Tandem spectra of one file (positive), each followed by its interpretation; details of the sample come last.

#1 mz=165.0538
> 165.0546=23.2% = C9H9O3+ (precursor)
> 148.0463=7.1%
> 147.0435=100.0% = C9H7O2+ (loss of H2O)
> 119.0495=19.6% = C8H7O+ (loss of CH2O2)
Assignment: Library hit: p-coumaric acid; C9H8O3; [M+H]+; O=C(O)C=Cc1ccc(O)cc1. The spectrum does not separate it from 3-hydroxycinnamic acid (O=C(O)C=Cc1cccc(O)c1). Class: Cinnamic acids and derivatives. It comes off at 175 s.

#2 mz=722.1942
> 597.0981=4.6%
> 375.0656=11.3%
> 370.1122=4.2% = C16H20NO9+
> 367.0753=4.1%
> 229.0306=26.2%
> 165.0553=9.1% = C9H9O3+
> 157.0651=4.4% = C11H9O+
> 147.0435=100.0% = C9H7O2+
Assignment: C32H36NO18+; most likely C16H16O9 as [2M+NH4]+. No structure assigned. Another ion of the same compound would help confirm this. Confidence 0.90. It comes off at 177 s.

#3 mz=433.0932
> 389.9788=4.1%
> 352.1131=4.4%
> 218.0518=23.6%
> 217.0494=100.0% = C12H9O4+
> 202.0235=16.8%
> 177.0261=4.3%
Assignment: C24H17O8+; most likely C12H8O4 as [2M+H]+. No structure assigned. Class: Coumarins and derivatives. Another ion of the same compound would help confirm this. Confidence 0.91. It comes off at 262 s.

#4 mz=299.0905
> 299.0902=14.1% = C17H15O5+ (precursor)
> 297.0370=6.8%
> 275.2594=8.3%
> 257.0866=5.5%
> 256.9358=4.6%
> 232.0314=21.8%
> 231.0655=6.4% = C13H11O4+ (loss of C4H4O)
> 231.0267=100.0% = C12H7O5+ (loss of C5H8)
> 215.0501=9.8%
> 215.0307=14.1%
> 208.0138=8.3%
> 175.0549=6.4%
> 175.0323=20.9%
> 159.0103=6.4%
> 134.9986=7.4%
> 129.0519=6.1%
Assignment: The ion is C17H15O5+. Class: Coumarins and derivatives. Confidence 0.97. It comes off at 303 s.
Ranked candidates for C17H16O6 [M+H-H2O]+: Byakangelicol, COc1c2ccoc2c(OCC2OC2(C)C)c2oc(=O)ccc12 13%; C=C(C)C(O)COc1c2occc2c(OC)c2ccc(=O)oc12 3%; Apaensin, C=C(C)C(O)COc1c2ccoc2c(OC)c2oc(=O)ccc12 3%; not listed 81%

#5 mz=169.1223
> 169.1219=58.9% = C10H17O2+ (precursor)
> 167.0464=9.0%
> 152.1165=7.5%
> 151.1124=23.9% = C10H15O+ (loss of H2O)
> 149.9560=5.6%
> 141.0933=7.5%
> 125.1255=9.7%
> 124.1203=11.6%
> 123.1155=100.0% = C9H15+ (loss of CH2O2)
> 109.1020=15.7% = C8H13+ (loss of C2H4O2)
> 95.0865=12.3% = C7H11+ (loss of C3H6O2)
> 86.9558=7.8%
> 81.0705=8.2% = C6H9+ (loss of C4H8O2)
Assignment: C10H17O2+; most likely C10H16O2 as [M+H]+. No structure assigned. Confidence 0.97. It comes off at 320 s.
Ranked candidates for C10H16O2 [M+H]+: Geranic acid, CC(C)=CCCC(C)=CC(=O)O 37%; CC1COC(=O)C2C(C)CCC12 11%; Chrysanthemic acid, CC(C)=CC1C(C(=O)O)C1(C)C 8%; 2-tert-butyl-4-methyl-2,3-dihydropyran-6-one, CC1=CC(=O)OC(C(C)(C)C)C1 4%; 6,6-dimethyl-3-propan-2-ylideneoxan-2-one, CC(C)=C1CCC(C)(C)OC1=O 3%; not listed 37%

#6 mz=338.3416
> 338.3418=100.0% = C22H44NO+ (precursor)
> 322.3170=3.3%
> 321.3144=18.1% = C22H41O+ (loss of NH3)
> 303.3035=7.3% = C22H39+ (loss of H2O + NH3)
> 240.2345=2.6%
> 226.2170=2.5% = C14H28NO+
> 198.1856=3.0% = C12H24NO+
> 142.1228=2.8% = C8H16NO+
> 135.1165=2.6% = C10H15+
> 128.1073=3.4% = C7H14NO+
> 114.0910=3.2% = C6H12NO+
> 111.1152=3.7% = C8H15+
> 111.0795=2.6% = C7H11O+
> 109.1014=2.1% = C8H13+
> 100.0764=2.1% = C5H10NO+
> 97.1007=3.8% = C7H13+
> 95.0852=3.9% = C7H11+
> 83.0851=4.3% = C6H11+
Assignment: Lipid FA 22:1 amide (C22H43NO, [M+H]+), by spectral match. (fatty acid amide). It comes off at 684 s.

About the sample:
Sample origin: Citrus medica
Acquired on: maXis 4G
Strain: Citron
Material: leaf
Extract: ethanol
Study: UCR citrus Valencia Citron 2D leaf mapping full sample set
